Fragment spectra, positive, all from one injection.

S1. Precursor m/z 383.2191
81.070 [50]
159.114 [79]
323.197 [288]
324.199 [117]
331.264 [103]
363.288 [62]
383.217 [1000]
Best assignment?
Not annotated. Elutes at 7.4 min.

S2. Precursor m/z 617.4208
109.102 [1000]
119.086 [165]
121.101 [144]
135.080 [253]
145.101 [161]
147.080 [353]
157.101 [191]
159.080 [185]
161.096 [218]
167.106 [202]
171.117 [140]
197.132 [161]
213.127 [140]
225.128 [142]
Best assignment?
Likely formula C40H56O5 ([M+H]+, ion C40H57O5+). Class: Prenol lipids. (p = 0.94). Elutes at 7.4 min.
Assigned peaks: 225.128: C16H17O+ | 213.127: C15H17O+ | 197.132: C15H17+ | 171.117: C13H15+ | 167.106: C10H15O2+ | 161.096: C11H13O+ | 159.080: C11H11O+ | 157.101: C12H13+ | 147.080: C10H11O+ | 145.101: C11H13+ | 135.080: C9H11O+ | 121.101: C9H13+ | 119.086: C9H11+ | 109.102: C8H13+
Structure candidates for C40H56O5 [M+H]+, most likely first: 0.44 Fucoxanthinol, CC(C=C=C1C(C)(C)CC(O)CC1(C)O)=CC=CC(C)=CC=CC=C(C)C=CC=C(C)C(=O)CC12OC1(C)CC(O)CC2(C)C | 0.05 Allenicmytiloxanthin, CC(C=C=C1C(C)(C)CC(O)CC1(C)O)=CC=CC(C)=CC=CC=C(C)C=CC=C(C)C(O)=CC(=O)C1(C)CC(O)CC1(C)C | 0.05 CC(C=CC=C(C)C=CC12OC1(C)CC(O)CC2(C)C)=CC=CC=C(C)C=CC=C(C=C=C1C(C)(C)CC(O)CC1(C)O)CO | 0.46 something else

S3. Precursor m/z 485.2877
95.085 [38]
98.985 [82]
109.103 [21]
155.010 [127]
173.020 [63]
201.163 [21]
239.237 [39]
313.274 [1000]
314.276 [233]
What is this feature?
Lipid LPG 16:0 (C22H45O9P, [M+H]+), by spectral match. Branching and the place of the chain on the backbone are not determined. (lysophosphatidylglycerol). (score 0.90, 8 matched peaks). Elutes at 7.5 min.
Assigned peaks: 313.274: C19H37O3+ | 239.237: C16H31O+ | 173.020: C3H10O6P+ | 155.010: C3H8O5P+

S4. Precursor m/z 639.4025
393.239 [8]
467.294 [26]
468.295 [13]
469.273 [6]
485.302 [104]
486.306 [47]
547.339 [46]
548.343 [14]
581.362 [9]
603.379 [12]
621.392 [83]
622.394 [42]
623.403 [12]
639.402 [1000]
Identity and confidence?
Likely formula C40H56O5 ([M+Na]+, ion C40H56NaO5+). Class: Prenol lipids. (p = 0.99). Elutes at 7.6 min.
Assigned peaks: 639.402: C40H56NaO5+ (precursor) | 621.392: C40H54NaO4+ | 547.339: C33H48NaO5+ | 485.302: C31H42NaO3+ | 467.294: C33H39O2+
Structure candidates for C40H56O5 [M+Na]+, most likely first: 0.29 Fucoxanthinol, CC(C=C=C1C(C)(C)CC(O)CC1(C)O)=CC=CC(C)=CC=CC=C(C)C=CC=C(C)C(=O)CC12OC1(C)CC(O)CC2(C)C | 0.03 Allenicmytiloxanthin, CC(C=C=C1C(C)(C)CC(O)CC1(C)O)=CC=CC(C)=CC=CC=C(C)C=CC=C(C)C(O)=CC(=O)C1(C)CC(O)CC1(C)C | 0.68 something else

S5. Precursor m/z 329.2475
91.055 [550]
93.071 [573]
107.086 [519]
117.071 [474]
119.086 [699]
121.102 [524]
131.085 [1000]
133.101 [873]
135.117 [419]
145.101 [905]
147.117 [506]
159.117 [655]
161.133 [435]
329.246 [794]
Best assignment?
Ion formula C22H33O2+; adduct and structure open. Class: Fatty Acyls. (p = 1.00). Elutes at 7.9 min.
Assigned peaks: 329.246: C22H33O2+ (precursor) | 161.133: C12H17+ | 159.117: C12H15+ | 147.117: C11H15+ | 145.101: C11H13+ | 135.117: C10H15+ | 133.101: C10H13+ | 131.085: C10H11+ | 121.102: C9H13+ | 119.086: C9H11+ | 117.071: C9H9+ | 107.086: C8H11+ | 93.071: C7H9+

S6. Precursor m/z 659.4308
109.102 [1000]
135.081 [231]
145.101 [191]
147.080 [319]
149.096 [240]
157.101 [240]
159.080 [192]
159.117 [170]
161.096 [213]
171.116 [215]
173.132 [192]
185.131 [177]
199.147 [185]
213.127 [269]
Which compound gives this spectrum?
[M+H]+, C42H58O6, CC(=O)OC1CC(C)(C)C(=C=CC(C)=CC=CC(C)=CC=CC=C(C)C=CC=C(C)C(=O)CC23OC2(C)CC(O)CC3(C)C)C(C)(O)C1, Fucoxanthin [level 2]. (Lipids and lipid-like molecules / Prenol lipids). Elutes at 8.4 min.
Assigned peaks: 213.127: C15H17O+ | 199.147: C15H19+ | 173.132: C13H17+ | 171.116: C13H15+ | 161.096: C11H13O+ | 159.117: C12H15+ | 159.080: C11H11O+ | 157.101: C12H13+ | 149.096: C10H13O+ | 147.080: C10H11O+ | 145.101: C11H13+ | 135.081: C9H11O+ | 109.102: C8H13+

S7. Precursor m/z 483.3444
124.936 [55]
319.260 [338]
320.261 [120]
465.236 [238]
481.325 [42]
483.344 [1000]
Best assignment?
Unknown. Elutes at 8.5 min.

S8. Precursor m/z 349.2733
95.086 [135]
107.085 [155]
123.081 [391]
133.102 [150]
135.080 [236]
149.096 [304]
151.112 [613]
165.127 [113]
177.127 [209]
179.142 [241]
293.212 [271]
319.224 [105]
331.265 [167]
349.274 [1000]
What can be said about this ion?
Ion formula C22H37O3+; adduct and structure open. (p = 1.00). Elutes at 8.6 min.
Assigned peaks: 349.274: C22H37O3+ (precursor) | 331.265: C22H35O2+ | 177.127: C12H17O+ | 165.127: C11H17O+ | 151.112: C10H15O+ | 149.096: C10H13O+ | 135.080: C9H11O+ | 133.102: C10H13+ | 123.081: C8H11O+ | 107.085: C8H11+ | 95.086: C7H11+

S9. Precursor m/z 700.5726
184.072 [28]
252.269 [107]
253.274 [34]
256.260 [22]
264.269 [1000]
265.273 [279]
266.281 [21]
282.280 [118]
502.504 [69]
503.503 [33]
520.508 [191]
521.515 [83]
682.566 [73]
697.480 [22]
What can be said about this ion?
[M+H]+ of HexCer 18:1;O2/16:0, C40H77NO8 (rule-based lipid annotation). Elutes at 10.0 min.
Assigned peaks: 520.508: C34H66NO2+ | 282.280: C18H36NO+ | 264.269: C18H34N+ | 252.269: C17H34N+

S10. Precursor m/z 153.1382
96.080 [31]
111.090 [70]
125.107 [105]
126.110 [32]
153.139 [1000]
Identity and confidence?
Ion formula C9H17N2+; adduct and structure open. Class: Azepanes. (p = 0.99). Elutes at 10.2 min.
Assigned peaks: 153.139: C9H17N2+ (precursor) | 125.107: C7H13N2+ | 96.080: C6H10N+

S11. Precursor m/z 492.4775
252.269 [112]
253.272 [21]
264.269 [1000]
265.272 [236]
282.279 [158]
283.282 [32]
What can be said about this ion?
[M+H-H2O]+ of Cer 18:1;O2/14:0, C32H63NO3 (rule-based lipid annotation). Elutes at 10.4 min.
Assigned peaks: 282.279: C18H36NO+ | 264.269: C18H34N+ | 252.269: C17H34N+

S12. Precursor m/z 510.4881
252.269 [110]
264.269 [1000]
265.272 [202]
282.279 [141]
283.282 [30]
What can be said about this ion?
Fragments are those of a ceramide. Mass fits Cer 18:1;O2/14:0, C32H63NO3, as [M+H]+. Double-bond positions are not determined. Elutes at 10.4 min.
Assigned peaks: 282.279: C18H36NO+ | 264.269: C18H34N+ | 252.269: C17H34N+

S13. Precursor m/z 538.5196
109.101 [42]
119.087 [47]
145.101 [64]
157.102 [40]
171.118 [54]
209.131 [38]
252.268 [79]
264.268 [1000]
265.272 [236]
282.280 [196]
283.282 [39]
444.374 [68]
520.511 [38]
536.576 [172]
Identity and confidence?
ceramide; Cer 18:1;O2/16:0; C34H67NO3; [M+H]+. Elutes at 11.1 min.
Assigned peaks: 282.280: C18H36NO+ | 264.268: C18H34N+ | 252.268: C17H34N+ | 145.101: C11H13+ | 109.101: C8H13+

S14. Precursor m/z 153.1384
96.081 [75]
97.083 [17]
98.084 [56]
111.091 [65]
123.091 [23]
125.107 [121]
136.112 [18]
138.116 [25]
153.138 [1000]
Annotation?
Ion formula C9H17N2+; adduct and structure open. Class: Azepanes. (p = 1.00). Elutes at 11.9 min.
Assigned peaks: 153.138: C9H17N2+ (precursor) | 136.112: C9H14N+ | 125.107: C7H13N2+ | 111.091: C6H11N2+ | 96.081: C6H10N+

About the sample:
Organism: Kyphosus vaigiensis
Mass spectrometer: maXis
Preparation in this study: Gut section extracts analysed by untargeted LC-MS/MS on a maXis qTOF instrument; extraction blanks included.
Sample metadata: setting: wild-caught; treatment: wild diet; material: gut (foregut or midgut)
Project: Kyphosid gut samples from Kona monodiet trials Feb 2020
Keywords: fish, seaweed, digestion, metabolomics
MassIVE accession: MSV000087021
